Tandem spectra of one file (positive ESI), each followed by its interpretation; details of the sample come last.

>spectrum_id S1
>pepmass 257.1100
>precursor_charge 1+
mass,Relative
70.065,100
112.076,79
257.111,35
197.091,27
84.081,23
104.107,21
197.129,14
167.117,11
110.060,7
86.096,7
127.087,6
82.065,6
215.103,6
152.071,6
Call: Composition C9H18N2NaO5+; not identified further. This ion alone may not settle the call. tR 25 s.
Assigned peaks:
- 257.111 C9H18N2NaO5+ precursor
- 215.103 C9H15N2O4+
- 197.091 C9H13N2O3+
- 152.071 C8H10NO2+
- 127.087 C6H11N2O+
- 112.076 C6H10NO+
- 110.060 C6H8NO+
- 104.107 C5H14NO+
- 86.096 C5H12N+
- 84.081 C5H10N+
- 82.065 C5H8N+
- 70.065 C4H8N+

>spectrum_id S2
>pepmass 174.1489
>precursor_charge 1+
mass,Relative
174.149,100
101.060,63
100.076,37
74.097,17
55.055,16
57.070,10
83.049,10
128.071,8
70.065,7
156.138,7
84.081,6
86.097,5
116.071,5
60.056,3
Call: Likely formula C9H19NO2 ([M+H]+, ion C9H20NO2+). tR 31 s.
Assigned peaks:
- 174.149 C9H20NO2+ precursor
- 156.138 C9H18NO+
- 116.071 C5H10NO2+
- 101.060 C5H9O2+
- 100.076 C5H10NO+
- 86.097 C5H12N+
- 84.081 C5H10N+
- 83.049 C5H7O+
- 74.097 C4H12N+
- 70.065 C4H8N+
- 57.070 C4H9+
- 55.055 C4H7+

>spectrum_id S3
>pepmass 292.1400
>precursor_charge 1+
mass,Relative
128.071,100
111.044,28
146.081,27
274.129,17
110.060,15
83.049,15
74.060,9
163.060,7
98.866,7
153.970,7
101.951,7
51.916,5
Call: Formula C13H17N5O3 ([M+H]+), rings plus double bonds: 8. No structure assigned. tR 125 s.
Assigned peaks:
- 146.081 C6H12NO3+
- 128.071 C6H10NO2+
- 111.044 C6H7O2+
- 110.060 C6H8NO+
- 83.049 C5H7O+
- 74.060 C3H8NO+

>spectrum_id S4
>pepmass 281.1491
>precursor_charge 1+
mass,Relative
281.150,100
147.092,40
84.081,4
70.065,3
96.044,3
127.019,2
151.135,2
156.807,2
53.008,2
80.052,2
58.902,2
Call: Composition C14H21N2O4+; not identified further. tR 134 s.
Assigned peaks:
- 281.150 C14H21N2O4+ precursor
- 147.092 C9H11N2+
- 96.044 C5H6NO+
- 84.081 C5H10N+
- 70.065 C4H8N+

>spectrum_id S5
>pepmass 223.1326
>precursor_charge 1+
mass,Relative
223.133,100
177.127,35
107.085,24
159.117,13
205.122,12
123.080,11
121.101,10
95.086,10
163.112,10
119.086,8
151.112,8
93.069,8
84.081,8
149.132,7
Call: C13H19O3+ fits the precursor and fragments; [M+H]+ of C13H18O3. Structure not assigned. tR 144 s.
Assigned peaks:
- 223.133 C13H19O3+ precursor
- 205.122 C13H17O2+
- 177.127 C12H17O+
- 163.112 C11H15O+
- 159.117 C12H15+
- 151.112 C10H15O+
- 149.132 C11H17+
- 123.080 C8H11O+
- 121.101 C9H13+
- 119.086 C9H11+
- 107.085 C8H11+
- 95.086 C7H11+
- 93.069 C7H9+

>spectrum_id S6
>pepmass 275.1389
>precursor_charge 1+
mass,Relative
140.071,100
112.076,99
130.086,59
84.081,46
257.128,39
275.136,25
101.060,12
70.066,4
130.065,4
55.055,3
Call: Likely formula C15H18N2O3 ([M+H]+, ion C15H19N2O3+). tR 149 s.
Structure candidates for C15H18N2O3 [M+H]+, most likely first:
- 10% O=C(O)CCCCNCC(=O)c1c[nH]c2ccccc12 (in silico)
- 90% something else
Assigned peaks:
- 275.136 C15H19N2O3+ precursor
- 257.128 C15H17N2O2+
- 140.071 C7H10NO2+
- 130.086 C6H12NO2+
- 112.076 C6H10NO+
- 101.060 C5H9O2+
- 84.081 C5H10N+

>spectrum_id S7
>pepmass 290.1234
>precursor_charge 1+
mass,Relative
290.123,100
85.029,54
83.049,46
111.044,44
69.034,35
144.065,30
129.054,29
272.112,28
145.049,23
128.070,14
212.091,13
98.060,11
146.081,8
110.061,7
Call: Composition C12H20NO7+; not identified further. tR 154 s.
Assigned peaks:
- 290.123 C12H20NO7+ precursor
- 212.091 C10H14NO4+
- 146.081 C6H12NO3+
- 145.049 C6H9O4+
- 144.065 C6H10NO3+
- 129.054 C6H9O3+
- 128.070 C6H10NO2+
- 111.044 C6H7O2+
- 110.061 C6H8NO+
- 98.060 C5H8NO+
- 85.029 C4H5O2+
- 83.049 C5H7O+
- 69.034 C4H5O+

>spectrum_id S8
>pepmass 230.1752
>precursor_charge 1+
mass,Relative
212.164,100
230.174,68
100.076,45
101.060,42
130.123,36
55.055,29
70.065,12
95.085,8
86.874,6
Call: Composition C12H24NO3+; not identified further. tR 154 s.
Assigned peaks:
- 230.174 C12H24NO3+ precursor
- 212.164 C12H22NO2+
- 130.123 C7H16NO+
- 101.060 C5H9O2+
- 100.076 C5H10NO+
- 95.085 C7H11+
- 70.065 C4H8N+
- 55.055 C4H7+

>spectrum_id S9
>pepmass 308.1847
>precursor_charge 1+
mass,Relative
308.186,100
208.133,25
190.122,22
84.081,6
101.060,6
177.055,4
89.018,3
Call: Tentative composition C17H26NO4+. tR 155 s.
Assigned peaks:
- 308.186 C17H26NO4+ precursor
- 208.133 C12H18NO2+
- 190.122 C12H16NO+
- 177.055 C10H9O3+
- 101.060 C5H9O2+
- 84.081 C5H10N+

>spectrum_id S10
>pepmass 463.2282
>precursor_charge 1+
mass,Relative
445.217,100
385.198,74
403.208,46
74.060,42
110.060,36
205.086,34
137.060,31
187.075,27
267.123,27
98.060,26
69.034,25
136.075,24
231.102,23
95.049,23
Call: Tentative composition C20H35N2O10+. tR 158 s.
Assigned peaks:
- 445.217 C20H33N2O9+
- 403.208 C18H31N2O8+
- 385.198 C18H29N2O7+
- 267.123 C14H19O5+
- 231.102 C14H15O3+
- 205.086 C12H13O3+
- 187.075 C12H11O2+
- 137.060 C8H9O2+
- 136.075 C8H10NO+
- 110.060 C6H8NO+
- 98.060 C5H8NO+
- 95.049 C6H7O+
- 74.060 C3H8NO+
- 69.034 C4H5O+

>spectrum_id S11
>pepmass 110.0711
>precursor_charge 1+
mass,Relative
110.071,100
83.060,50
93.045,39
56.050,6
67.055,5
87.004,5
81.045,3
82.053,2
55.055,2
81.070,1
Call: Composition C5H8N3+; not identified further. Possibly formed in the source. tR 206 s.
Assigned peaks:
- 110.071 C5H8N3+ precursor
- 93.045 C5H5N2+
- 83.060 C4H7N2+
- 81.045 C4H5N2+
- 56.050 C3H6N+

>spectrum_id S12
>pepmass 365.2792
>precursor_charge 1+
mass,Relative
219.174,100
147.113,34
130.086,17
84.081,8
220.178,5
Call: Likely formula C21H36N2O3 ([M+H]+, ion C21H37N2O3+). Likely class: Carboxylic acids and derivatives. tR 218 s.
Structure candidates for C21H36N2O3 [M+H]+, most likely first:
- 20% CC(C)(C)c1cc(CNCCCCC(N)C(=O)O)cc(C(C)(C)C)c1O (in silico)
- 80% something else
Assigned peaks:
- 219.174 C15H23O+
- 147.113 C6H15N2O2+
- 130.086 C6H12NO2+
- 84.081 C5H10N+

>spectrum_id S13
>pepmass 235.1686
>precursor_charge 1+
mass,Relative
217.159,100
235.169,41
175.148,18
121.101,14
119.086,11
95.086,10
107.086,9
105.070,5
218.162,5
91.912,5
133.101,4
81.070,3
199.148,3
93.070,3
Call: C15H22O2, [M+H]+: Valerenic acid or an isomer (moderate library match). CC(=CC1CCC(C)C2CCC(C)=C12)C(=O)O. (Prenol lipids). tR 256 s.
Assigned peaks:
- 235.169 C15H23O2+ precursor
- 217.159 C15H21O+
- 199.148 C15H19+
- 133.101 C10H13+
- 121.101 C9H13+
- 119.086 C9H11+
- 107.086 C8H11+
- 105.070 C8H9+
- 95.086 C7H11+
- 93.070 C7H9+
- 81.070 C6H9+

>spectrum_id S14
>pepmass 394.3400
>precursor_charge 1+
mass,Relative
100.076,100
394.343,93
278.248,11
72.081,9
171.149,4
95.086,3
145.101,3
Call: Likely formula C23H43N3O2 ([M+H]+, ion C23H44N3O2+). tR 295 s.
Structure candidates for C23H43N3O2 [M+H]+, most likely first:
- 15% CCCCCC=CCC=CCCCC(=O)NCCCCNCCCNC(C)=O (in silico)
- 85% something else
Assigned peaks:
- 394.343 C23H44N3O2+ precursor
- 278.248 C18H32NO+
- 171.149 C9H19N2O+
- 100.076 C5H10NO+
- 72.081 C4H10N+

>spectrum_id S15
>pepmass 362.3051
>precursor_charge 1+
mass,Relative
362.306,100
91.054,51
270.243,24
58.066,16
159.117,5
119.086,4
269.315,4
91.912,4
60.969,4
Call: Composition C23H40NO2+; not identified further. tR 301 s.
Assigned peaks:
- 362.306 C23H40NO2+ precursor
- 270.243 C16H32NO2+
- 159.117 C12H15+
- 119.086 C9H11+
- 91.054 C7H7+
- 58.066 C3H8N+

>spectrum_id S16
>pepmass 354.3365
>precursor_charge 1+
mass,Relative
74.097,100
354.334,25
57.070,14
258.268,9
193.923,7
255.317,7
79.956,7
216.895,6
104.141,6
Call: Composition C22H44NO2+; not identified further. tR 413 s.
Structure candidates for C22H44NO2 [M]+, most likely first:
- 9% ethyl-dimethyl-(2-prop-2-enoyloxypentadecan-2-yl)azanium, C=CC(=O)OC(C)(CCCCCCCCCCCCC)[N+](C)(C)CC
- 91% something else
Assigned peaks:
- 354.334 C22H44NO2+ precursor
- 74.097 C4H12N+
- 57.070 C4H9+

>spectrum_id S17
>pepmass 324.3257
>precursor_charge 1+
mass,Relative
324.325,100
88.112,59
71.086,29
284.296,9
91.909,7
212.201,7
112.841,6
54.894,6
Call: Composition C21H42NO+; not identified further. tR 502 s.
Assigned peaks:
- 324.325 C21H42NO+ precursor
- 212.201 C13H26NO+
- 88.112 C5H14N+
- 71.086 C5H11+

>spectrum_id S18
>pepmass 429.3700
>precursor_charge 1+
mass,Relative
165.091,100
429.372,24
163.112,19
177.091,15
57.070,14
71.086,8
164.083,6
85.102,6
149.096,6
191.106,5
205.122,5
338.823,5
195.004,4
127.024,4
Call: Composition C29H49O2+; not identified further. Likely class: Prenol lipids. tR 604 s.
Structure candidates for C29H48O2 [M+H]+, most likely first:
- 26% Cc1c(C)c2c(c(C)c1O)CCC(C)(C=CCC(C)CCCC(C)CCCC(C)C)O2
- 74% something else
Assigned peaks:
- 429.372 C29H49O2+ precursor
- 205.122 C13H17O2+
- 191.106 C12H15O2+
- 177.091 C11H13O2+
- 165.091 C10H13O2+
- 163.112 C11H15O+
- 149.096 C10H13O+
- 85.102 C6H13+
- 71.086 C5H11+
- 57.070 C4H9+

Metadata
Sample origin: Mus musculus
Acquired on: Q Exactive
Material: feces
Treatment: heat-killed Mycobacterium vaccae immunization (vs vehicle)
Strain: C57BL/6N
Latitude and longitude as deposited: 40.10 N, 107.25 W
Method: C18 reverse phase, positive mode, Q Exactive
Time: day 48
Setting: normal light:dark cycle
Social defeat: SD
Dataset: ONR Primary - Stool
Keywords: GNPS, stool, sleep, metabolomics
Repository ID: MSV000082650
